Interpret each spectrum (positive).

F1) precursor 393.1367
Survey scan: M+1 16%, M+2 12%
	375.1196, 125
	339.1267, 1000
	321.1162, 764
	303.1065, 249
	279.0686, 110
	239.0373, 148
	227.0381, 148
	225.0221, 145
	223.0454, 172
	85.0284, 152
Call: No annotation. Retention 780 s. CE 32.

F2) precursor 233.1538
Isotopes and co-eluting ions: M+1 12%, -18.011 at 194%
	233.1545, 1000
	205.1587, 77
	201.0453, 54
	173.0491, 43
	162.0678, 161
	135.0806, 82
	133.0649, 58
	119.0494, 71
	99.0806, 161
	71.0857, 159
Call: The ion is C15H21O2+. May be an in-source fragment. Retention 780 s. CE 32.
Peak formulas, by exact mass: 71.0857 = C5H11+ | 99.0806 = C6H11O+ | 119.0494 = C8H7O+ | 133.0649 = C9H9O+ | 135.0806 = C9H11O+ loss of C6H10O | 162.0678 = C10H10O2+• | 205.1587 = C14H21O+ loss of CO | 233.1545 = C15H21O2+ (precursor)

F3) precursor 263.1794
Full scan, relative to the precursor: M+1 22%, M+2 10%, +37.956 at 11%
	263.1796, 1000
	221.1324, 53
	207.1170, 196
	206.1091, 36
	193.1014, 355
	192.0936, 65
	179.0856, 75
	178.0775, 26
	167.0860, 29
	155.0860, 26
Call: The ion is C20H23+. Retention 781 s. CE 32.
Peak formulas, by exact mass: 155.0860 = C12H11+ | 167.0860 = C13H11+ loss of C7H12 | 179.0856 = C14H11+ loss of C6H12 | 192.0936 = C15H12+• | 193.1014 = C15H13+ loss of C5H10 | 206.1091 = C16H14+• | 207.1170 = C16H15+ loss of C4H8 | 221.1324 = C17H17+ loss of C3H6 | 263.1796 = C20H23+ (precursor)

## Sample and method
Species: Homo sapiens
Mass spectrometer: Thermo Q Exactive HF-X Orbitrap
Preparation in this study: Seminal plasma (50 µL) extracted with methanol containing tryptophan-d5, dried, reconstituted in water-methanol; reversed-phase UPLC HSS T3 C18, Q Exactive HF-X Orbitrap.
This injection: material: seminal plasma; birth outcome: Live birth; clinical group: low semen quality; seminal quality: LSQ
Data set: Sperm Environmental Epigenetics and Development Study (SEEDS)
